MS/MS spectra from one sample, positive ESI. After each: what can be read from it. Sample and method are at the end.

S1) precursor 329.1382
{"peaks": [[69.070, 23], [81.070, 29], [93.070, 24], [121.101, 40], [125.059, 165, "C7H9O2+"], [135.080, 66, "C9H11O+"], [137.060, 26], [139.111, 54, "C9H15O+"], [163.075, 999, "C10H11O2+"], [193.086, 24], [203.127, 46], [205.086, 420, "C12H13O3+"], [329.137, 97, "C19H21O5+ precursor"]]}
Call: The ion is C19H21O5+. Confidence 0.99. RT = 4.1 min

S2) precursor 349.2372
{"peaks": [[57.034, 275], [67.054, 329, "C5H7+"], [79.054, 384, "C6H7+"], [81.070, 575, "C6H9+"], [91.054, 369, "C7H7+"], [93.070, 599, "C7H9+"], [95.085, 414, "C7H11+"], [105.070, 674, "C8H9+"], [107.085, 473, "C8H11+"], [109.101, 263, "C8H13+"], [119.085, 685, "C9H11+"], [131.085, 402, "C10H11+"], [133.101, 637, "C10H13+"], [145.101, 999, "C11H13+"], [147.116, 371, "C11H15+"], [159.117, 726, "C12H15+"], [173.132, 350, "C13H17+"], [199.023, 306], [239.179, 266, "C18H23+"], [257.189, 583, "C18H25O+ (C3H8O3 lost)"], [275.201, 633, "C18H27O2+ (C3H6O2 lost)"], [349.238, 914, "C21H33O4+ precursor"]]}
Call: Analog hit: FA 18:2;O3 | [M+H-2H2O]+ | delta +56.0262 | +C3H4O. Ion formula C21H33O4+. The formula is firmer than the structure. RT = 4.1 min

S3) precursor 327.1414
{"peaks": [[127.036, 27, "C4H8NaO3+"], [209.079, 12], [213.073, 209, "C8H14NaO5+"], [223.094, 372, "C10H16NaO4+"], [227.089, 12], [327.141, 999, "C14H24NaO7+ precursor"]]}
Call: C14H24NaO7+; most likely C14H24O7 as [M+Na]+. No structure assigned. Confidence 0.97. RT = 4.2 min.
Candidates for C14H24O7 [M+Na]+, with the chance of each: CCOC(=O)CC(C)OC(=O)CC(C)OC(=O)CC(C)O 0.23; 6-[4-(4-hydroxybutanoyloxy)butanoyloxy]hexanoic acid, O=C(O)CCCCCOC(=O)CCCOC(=O)CCCO 0.03; other 0.74

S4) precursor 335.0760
{"peaks": [[83.049, 24], [151.039, 999, "C8H7O3+"], [201.127, 32]]}
Call: C16H15O8+; most likely C16H14O8 as [M+H]+. No structure assigned. Confidence 0.80. RT = 4.2 min.
Candidates for C16H14O8 [M+H]+, with the chance of each: COc1cc(C(=O)OOC(=O)c2ccc(O)c(OC)c2)ccc1O 0.11; other 0.89

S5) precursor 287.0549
{"peaks": [[68.997, 35, "C3HO2+"], [109.028, 56, "C6H5O2+"], [137.023, 115, "C7H5O3+"], [149.023, 34, "C8H5O3+"], [161.060, 42], [163.039, 29], [173.060, 38, "C11H9O2+"], [185.059, 27], [189.054, 231, "C11H9O3+ (C4H2O3 lost)"], [199.039, 44, "C12H7O3+ (C3H4O3 lost)"], [205.013, 27], [213.054, 85, "C13H9O3+ (C2H2O3 lost)"], [215.070, 24], [217.049, 440, "C12H9O4+ (C3H2O2 lost)"], [219.065, 83], [221.045, 32, "C11H9O5+ (C4H2O lost)"], [231.064, 31], [241.049, 337, "C14H9O4+ (CH2O2 lost)"], [245.044, 351, "C13H9O5+ (C2H2O lost)"], [259.060, 260, "C14H11O5+ (CO lost)"], [269.044, 775, "C15H9O5+ (H2O lost)"], [287.055, 999, "C15H11O6+ precursor"]]}
Call: The ion is C15H11O6+. Confidence 1.00. RT = 4.2 min

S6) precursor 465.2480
{"peaks": [[57.034, 373, "C3H5O+"], [61.029, 413, "C2H5O2+"], [69.034, 443, "C4H5O+"], [81.070, 395, "C6H9+"], [85.028, 611, "C4H5O2+"], [91.039, 357, "C3H7O3+"], [91.054, 417, "C7H7+"], [93.070, 420, "C7H9+"], [97.028, 412, "C5H5O2+"], [105.070, 362, "C8H9+"], [117.070, 393, "C9H9+"], [119.085, 447, "C9H11+"], [129.055, 999, "C6H9O3+"], [131.085, 504, "C10H11+"], [133.101, 372, "C10H13+"], [145.101, 559, "C11H13+"], [169.101, 375, "C13H13+"], [185.133, 322, "C14H17+"], [187.148, 730, "C14H19+"], [211.148, 570, "C16H19+"], [229.158, 436, "C16H21O+"], [465.247, 560, "C25H37O8+ precursor"]]}
Call: The ion is C25H37O8+. Confidence 1.00. RT = 4.2 min

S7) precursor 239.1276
{"peaks": [[67.054, 101, "C5H7+"], [69.070, 176, "C5H9+"], [79.054, 98, "C6H7+"], [81.070, 203, "C6H9+"], [91.054, 241, "C7H7+"], [95.049, 117, "C6H7O+"], [105.033, 199, "C7H5O+"], [105.070, 139, "C8H9+"], [109.065, 102, "C7H9O+"], [119.085, 312, "C9H11+"], [123.044, 129, "C7H7O2+"], [123.117, 172, "C9H15+"], [133.101, 257, "C10H13+"], [147.081, 143, "C10H11O+ (C3H8O3 lost)"], [151.112, 239, "C10H15O+ (C3H4O3 lost)"], [161.096, 106, "C11H13O+ (C2H6O3 lost)"], [163.075, 208, "C10H11O2+ (C3H8O2 lost)"], [179.107, 999, "C11H15O2+ (C2H4O2 lost)"], [193.049, 513], [197.117, 204, "C11H17O3+ (C2H2O lost)"], [221.117, 127, "C13H17O3+ (H2O lost)"], [239.127, 276, "C13H19O4+ precursor"]]}
Call: The ion is C13H19O4+. Confidence 0.98. RT = 4.2 min

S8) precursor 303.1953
{"peaks": [[57.034, 80, "C3H5O+"], [81.070, 60, "C6H9+"], [105.070, 48, "C8H9+"], [117.070, 71, "C9H9+"], [119.085, 52, "C9H11+"], [129.055, 127, "C6H9O3+"], [131.085, 133, "C10H11+"], [143.086, 66, "C11H11+"], [145.101, 999, "C11H13+"], [147.080, 46, "C10H11O+"], [151.039, 59, "C8H7O3+"], [159.080, 56, "C11H11O+"], [159.117, 72, "C12H15+"], [169.101, 87, "C13H13+"], [173.096, 49, "C12H13O+"], [185.132, 85, "C14H17+"], [187.148, 348, "C14H19+"], [211.148, 211, "C16H19+ (C3H8O3 lost)"], [229.159, 168, "C16H21O+ (C3H6O2 lost)"], [262.113, 64], [285.041, 121], [303.195, 589, "C19H27O3+ precursor"]]}
Call: The ion is C19H27O3+. Confidence 0.99. RT = 4.2 min

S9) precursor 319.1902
{"peaks": [[57.034, 999, "C3H5O+"], [67.055, 199, "C5H7+"], [79.054, 360, "C6H7+"], [81.070, 207, "C6H9+"], [91.054, 441, "C7H7+"], [93.070, 349, "C7H9+"], [105.070, 333, "C8H9+"], [107.085, 166, "C8H11+"], [109.065, 522, "C7H9O+"], [111.080, 174, "C7H11O+"], [117.070, 270, "C9H9+"], [119.085, 303, "C9H11+"], [129.070, 397, "C10H9+"], [131.085, 401, "C10H11+"], [135.080, 626, "C9H11O+"], [143.085, 291, "C11H11+"], [145.101, 339, "C11H13+"], [147.080, 293, "C10H11O+"], [171.117, 399, "C13H15+"], [173.096, 219, "C12H13O+"], [189.127, 421, "C13H17O+"], [319.189, 348, "C19H27O4+ precursor"]]}
Call: The ion is C19H27O4+. Confidence 1.00. RT = 4.3 min

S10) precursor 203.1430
{"peaks": [[81.070, 45, "C6H9+"], [83.049, 64, "C5H7O+"], [91.054, 50, "C7H7+"], [93.070, 79, "C7H9+"], [105.070, 59, "C8H9+ (C6H10O lost)"], [119.086, 97, "C9H11+ (C5H8O lost)"], [131.086, 55, "C10H11+ (C4H8O lost)"], [133.101, 127, "C10H13+ (C4H6O lost)"], [135.080, 55, "C9H11O+ (C5H8 lost)"], [143.085, 116, "C11H11+ (C3H8O lost)"], [145.101, 71, "C11H13+ (C3H6O lost)"], [147.081, 80, "C10H11O+ (C4H8 lost)"], [147.117, 85, "C11H15+ (C3H4O lost)"], [157.101, 125, "C12H13+ (C2H6O lost)"], [159.117, 53, "C12H15+ (C2H4O lost)"], [161.096, 500, "C11H13O+ (C3H6 lost)"], [161.132, 40, "C12H17+ (C2H2O lost)"], [175.075, 42], [175.112, 146, "C12H15O+ (C2H4 lost)"], [175.148, 157, "C13H19+ (CO lost)"], [185.132, 274, "C14H17+ (H2O lost)"], [203.143, 999, "C14H19O+ precursor"]]}
Call: The ion is C14H19O+. Confidence 1.00. RT = 4.3 min

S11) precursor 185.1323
{"peaks": [[67.055, 82, "C5H7+"], [69.070, 67, "C5H9+"], [71.049, 49], [81.070, 58, "C6H9+"], [83.086, 51, "C6H11+"], [93.070, 78, "C7H9+ (C7H8 lost)"], [99.080, 46], [107.085, 103, "C8H11+ (C6H6 lost)"], [109.101, 200, "C8H13+ (C6H4 lost)"], [111.080, 47], [121.101, 79], [128.062, 62, "C10H8+•"], [129.070, 204, "C10H9+ (C4H8 lost)"], [141.070, 63, "C11H9+ (C3H8 lost)"], [142.077, 66, "C11H10+•"], [143.085, 352, "C11H11+ (C3H6 lost)"], [149.132, 83], [151.039, 71], [153.044, 216], [157.101, 258, "C12H13+ (C2H4 lost)"], [170.109, 49, "C13H14+•"], [185.132, 999, "C14H17+ precursor"]]}
Call: The ion is C14H17+. Confidence 0.98. RT = 4.4 min

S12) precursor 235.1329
{"peaks": [[67.055, 133, "C5H7+"], [81.070, 226, "C6H9+"], [91.054, 143, "C7H7+"], [93.070, 142, "C7H9+"], [95.085, 135, "C7H11+"], [105.070, 232, "C8H9+"], [109.065, 131, "C7H9O+"], [111.044, 139], [119.085, 228, "C9H11+"], [133.065, 144, "C9H9O+"], [137.060, 208, "C8H9O2+ (C6H10O lost)"], [147.117, 291, "C11H15+ (C3H4O3 lost)"], [151.075, 134, "C9H11O2+ (C5H8O lost)"], [161.133, 186, "C12H17+ (C2H2O3 lost)"], [171.117, 181], [175.111, 172], [189.127, 564, "C13H17O+ (CH2O2 lost)"], [191.143, 148], [193.050, 159], [207.138, 180, "C13H19O2+ (CO lost)"], [217.122, 346, "C14H17O2+ (H2O lost)"], [235.133, 999, "C14H19O3+ precursor"]]}
Call: Level 3: related to the [M+H]+ ion of Alloalantolactone, C=C1C(=O)OC2CC3(C)CCCC(C)=C3CC12, with +O -CH2 (+1.9793 Da). That gives C14H18O3 ([M+H]+). The link is tentative. RT = 4.4 min

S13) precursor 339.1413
{"peaks": [[64.056, 19], [69.070, 19, "C5H9+"], [71.086, 23, "C5H11+"], [81.070, 33, "C6H9+"], [93.070, 24, "C7H9+"], [95.025, 22], [96.018, 78], [105.070, 21, "C8H9+"], [107.086, 28, "C8H11+"], [109.101, 21, "C8H13+"], [111.005, 31, "C3H4NaO3+"], [121.102, 28], [128.008, 29], [169.011, 278, "C5H6NaO5+"], [170.018, 131], [187.112, 23, "C13H15O+"], [198.184, 21], [249.145, 100, "C13H22NaO3+ (C2H2O4 lost)"], [285.039, 41], [293.136, 47, "C14H22NaO5+ (CH2O2 lost)"], [321.131, 267, "C15H22NaO6+ (H2O lost)"], [339.142, 999, "C15H24NaO7+ precursor"]]}
Call: C15H24NaO7+; most likely C15H24O7 as [M+Na]+. No structure assigned. Confidence 0.97. RT = 4.4 min.
Candidates for C15H24O7 [M+Na]+, with the chance of each: CCCCCCC=CC(C(=O)O)C(O)(CC(=O)O)C(=O)OC 0.38; CCCCCCC=CC(C(=O)O)C(O)(CC(=O)OC)C(=O)O (in silico) 0.03; other 0.59

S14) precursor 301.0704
{"peaks": [[81.070, 25], [95.085, 24], [105.070, 26, "C8H9+"], [107.085, 23], [119.085, 23], [131.085, 26], [143.086, 24], [151.039, 328, "C8H7O3+"], [157.100, 33], [163.039, 23, "C9H7O3+"], [171.117, 27], [185.132, 25], [191.106, 25], [196.005, 25], [241.086, 38], [241.122, 23], [255.137, 24], [255.175, 39], [259.097, 23], [283.169, 52], [286.047, 405, "C15H10O6+•"], [301.070, 999, "C16H13O6+ precursor"]]}
Call: The ion is C16H13O6+. Confidence 0.99. RT = 4.4 min

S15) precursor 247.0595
{"peaks": [[91.054, 25], [95.085, 22], [105.070, 22], [119.085, 26], [124.087, 132], [131.085, 23], [133.101, 25], [145.101, 29], [159.117, 23], [169.101, 21], [173.059, 28], [177.054, 942, "C10H9O3+ (C3H2O2 lost)"], [187.148, 62], [201.054, 999, "C12H9O3+ (CH2O2 lost)"], [211.148, 31], [219.065, 233, "C12H11O4+ (CO lost)"], [229.050, 20], [229.159, 34], [247.060, 148, "C13H11O5+ precursor"]]}
Call: The ion is C13H11O5+. Confidence 0.98. RT = 4.5 min

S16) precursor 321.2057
{"peaks": [[81.070, 135, "C6H9+"], [91.054, 147, "C7H7+"], [105.070, 204, "C8H9+"], [117.070, 217, "C9H9+"], [119.085, 212, "C9H11+"], [131.085, 378, "C10H11+"], [133.101, 202, "C10H13+"], [141.070, 155, "C11H9+"], [143.085, 193, "C11H11+"], [145.101, 579, "C11H13+"], [147.117, 122, "C11H15+"], [159.117, 248, "C12H15+"], [169.101, 478, "C13H13+"], [183.117, 195], [185.132, 268, "C14H17+"], [187.112, 209, "C13H15O+"], [187.148, 970, "C14H19+"], [201.164, 467, "C15H21+"], [211.148, 764, "C16H19+"], [229.159, 999, "C16H21O+ (C3H8O3 lost)"], [247.169, 181, "C16H23O2+ (C3H6O2 lost)"], [321.206, 645, "C19H29O4+ precursor"]]}
Call: C19H29O4+; most likely C19H28O4 as [M+H]+. No structure assigned. Confidence 0.80. RT = 4.5 min

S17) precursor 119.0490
{"peaks": [[65.039, 116, "C5H5+ (C3H2O lost)"], [67.055, 30], [91.054, 999, "C7H7+ (CO lost)"], [109.065, 718], [119.049, 703, "C8H7O+ precursor"]]}
Call: The ion is C8H7O+. Confidence 1.00. RT = 4.5 min

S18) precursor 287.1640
{"peaks": [[95.085, 31, "C7H11+"], [99.080, 79, "C6H11O+"], [121.101, 66], [137.060, 100, "C8H9O2+"], [145.101, 47, "C11H13+"], [151.039, 31, "C8H7O3+"], [161.060, 42, "C10H9O2+"], [161.096, 44, "C11H13O+"], [175.075, 116, "C11H11O2+"], [185.096, 101, "C13H13O+"], [188.082, 36, "C12H12O2+•"], [189.090, 63, "C12H13O2+ (C6H10O lost)"], [199.111, 43, "C14H15O+ (C4H8O2 lost)"], [203.106, 38, "C13H15O2+ (C5H8O lost)"], [204.078, 56, "C12H12O3+•"], [217.086, 110, "C13H13O3+ (C5H10 lost)"], [227.106, 37, "C15H15O2+ (C3H8O lost)"], [231.101, 206, "C14H15O3+ (C4H8 lost)"], [241.159, 41, "C17H21O+ (CH2O2 lost)"], [269.043, 84], [269.153, 130, "C18H21O2+ (H2O lost)"], [287.164, 999, "C18H23O3+ precursor"]]}
Call: The ion is C18H23O3+. Confidence 0.99. RT = 4.5 min

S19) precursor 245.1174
{"peaks": [[105.070, 105, "C8H9+"], [117.070, 317, "C9H9+"], [129.070, 302, "C10H9+"], [131.085, 311, "C10H11+"], [133.065, 105, "C9H9O+"], [133.101, 109, "C10H13+"], [143.085, 210, "C11H11+"], [157.065, 108, "C11H9O+ (C4H8O2 lost)"], [157.101, 156, "C12H13+ (C3H4O3 lost)"], [161.060, 234, "C10H9O2+ (C5H8O lost)"], [171.117, 454, "C13H15+ (C2H2O3 lost)"], [175.075, 162, "C11H11O2+ (C4H6O lost)"], [175.111, 132, "C12H15O+ (C3H2O2 lost)"], [181.101, 98, "C14H13+ (CH2O2 + H2O lost)"], [189.054, 790, "C11H9O3+ (C4H8 lost)"], [189.127, 104, "C13H17O+ (C2O2 lost)"], [199.112, 504, "C14H15O+ (CH2O2 lost)"], [203.070, 601, "C12H11O3+ (C3H6 lost)"], [203.106, 188, "C13H15O2+ (C2H2O lost)"], [217.122, 440, "C14H17O2+ (CO lost)"], [227.107, 391, "C15H15O2+ (H2O lost)"], [245.117, 999, "C15H17O3+ precursor"]]}
Call: The ion is C15H17O3+. Confidence 1.00. RT = 4.5 min

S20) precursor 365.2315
{"peaks": [[67.055, 126, "C5H7+"], [69.070, 159, "C5H9+"], [79.054, 137, "C6H7+"], [81.070, 215, "C6H9+"], [83.049, 85, "C5H7O+"], [91.054, 109, "C7H7+"], [93.070, 120, "C7H9+"], [95.049, 82, "C6H7O+"], [95.085, 133, "C7H11+"], [105.070, 125, "C8H9+"], [107.086, 136, "C8H11+"], [109.065, 89, "C7H9O+"], [109.101, 126, "C8H13+"], [119.085, 114, "C9H11+"], [131.085, 108, "C10H11+"], [133.101, 102, "C10H13+"], [135.080, 92, "C9H11O+"], [145.101, 128, "C11H13+"], [157.101, 83, "C12H13+"], [273.184, 253, "C18H25O2+ (C3H8O3 lost)"], [291.195, 353, "C18H27O3+ (C3H6O2 lost)"], [365.231, 999, "C21H33O5+ precursor"]]}
Call: The ion is C21H33O5+. Confidence 0.99. RT = 4.6 min

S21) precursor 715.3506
{"peaks": [[65.892, 54], [159.904, 61], [185.042, 135, "C6H10NaO5+"], [201.037, 162, "C6H10NaO6+"], [203.052, 171, "C6H12NaO6+"], [259.078, 122, "C9H16NaO7+"], [319.099, 106, "C11H20NaO9+"], [347.092, 131, "C21H15O5+"], [363.088, 97], [365.105, 209, "C12H22NaO11+"], [421.134, 97, "C17H25O12+"], [443.229, 71, "C22H35O9+"], [493.156, 136, "C20H29O14+"], [553.297, 338, "C27H46NaO10+"], [584.353, 71], [713.025, 61], [715.349, 999, "C33H56NaO15+ precursor"]]}
Call: C33H56NaO15+; most likely C33H56O15 as [M+Na]+. No structure assigned. Confidence 0.94. RT = 4.6 min

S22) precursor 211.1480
{"peaks": [[55.055, 23], [67.055, 28], [69.070, 26], [81.034, 24], [81.070, 61, "C6H9+"], [83.086, 24], [95.085, 57, "C7H11+"], [105.070, 21], [117.070, 31, "C9H9+ (C7H10 lost)"], [129.070, 92, "C10H9+ (C6H10 lost)"], [131.085, 25], [133.101, 30, "C10H13+ (C6H6 lost)"], [141.070, 402, "C11H9+ (C5H10 lost)"], [143.085, 153, "C11H11+ (C5H8 lost)"], [155.085, 181, "C12H11+ (C4H8 lost)"], [157.101, 25], [167.086, 25], [168.093, 50], [169.101, 740, "C13H13+ (C3H6 lost)"], [182.109, 36], [183.117, 302, "C14H15+ (C2H4 lost)"], [211.148, 999, "C16H19+ precursor"]]}
Call: The ion is C16H19+. Confidence 0.99. RT = 4.7 min

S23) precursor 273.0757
{"peaks": [[95.049, 47, "C6H7O+"], [107.085, 46], [119.085, 60], [131.086, 47], [133.101, 43], [145.101, 108], [157.101, 75, "C12H13+"], [159.117, 49], [171.117, 66], [173.132, 62], [185.133, 45], [187.112, 47], [189.127, 44], [203.070, 458, "C12H11O3+ (C3H2O2 lost)"], [213.163, 58], [215.143, 130], [227.070, 120, "C14H11O3+ (CH2O2 lost)"], [231.065, 168, "C13H11O4+ (C2H2O lost)"], [231.173, 55], [255.065, 215, "C15H11O4+ (H2O lost)"], [255.175, 79], [273.076, 999, "C15H13O5+ precursor"]]}
Call: The ion is C15H13O5+. Confidence 0.99. RT = 4.7 min

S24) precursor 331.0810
{"peaks": [[81.070, 27, "C6H9+"], [95.085, 34], [119.085, 36, "C9H11+"], [121.065, 26, "C8H9O+"], [121.101, 27], [145.101, 38], [151.039, 57, "C8H7O3+"], [159.116, 37], [163.039, 24, "C9H7O3+"], [171.117, 24], [175.111, 23], [199.112, 23, "C14H15O+"], [201.091, 26, "C13H13O2+"], [285.185, 35], [287.090, 24], [299.055, 24, "C16H11O6+ (CH4O lost)"], [313.035, 31], [313.178, 45], [313.213, 25], [315.050, 29, "C16H11O7+ (CH4 lost)"], [316.058, 523, "C16H12O7+•"], [331.081, 999, "C17H15O7+ precursor"]]}
Call: The ion is C17H15O7+. Confidence 1.00. RT = 4.8 min

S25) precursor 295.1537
{"peaks": [[55.055, 999, "C4H7+"], [69.070, 225, "C5H9+"], [79.054, 231, "C6H7+"], [81.070, 218, "C6H9+"], [83.086, 564, "C6H11+"], [91.054, 193, "C7H7+"], [97.101, 319, "C7H13+"], [105.070, 229, "C8H9+"], [131.085, 181, "C10H11+"], [135.044, 242, "C8H7O2+"], [147.044, 375, "C9H7O2+"], [161.132, 341, "C12H17+"], [167.034, 227, "C8H7O4+"], [171.117, 396, "C13H15+"], [179.070, 617, "C10H11O3+"], [189.127, 402, "C13H17O+"], [195.065, 576, "C10H11O4+"], [199.111, 252, "C14H15O+ (C2H8O4 lost)"], [207.065, 462, "C11H11O4+ (C5H12O lost)"], [217.122, 423, "C14H17O2+ (C2H6O3 lost)"], [245.117, 302, "C15H17O3+ (CH6O2 lost)"], [249.148, 234, "C15H21O3+ (CH2O2 lost)"]]}
Call: The ion is C16H23O5+. Confidence 1.00. RT = 4.8 min

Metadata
Source given for the study: environmental samples
MS platform: Q Exactive
Preparation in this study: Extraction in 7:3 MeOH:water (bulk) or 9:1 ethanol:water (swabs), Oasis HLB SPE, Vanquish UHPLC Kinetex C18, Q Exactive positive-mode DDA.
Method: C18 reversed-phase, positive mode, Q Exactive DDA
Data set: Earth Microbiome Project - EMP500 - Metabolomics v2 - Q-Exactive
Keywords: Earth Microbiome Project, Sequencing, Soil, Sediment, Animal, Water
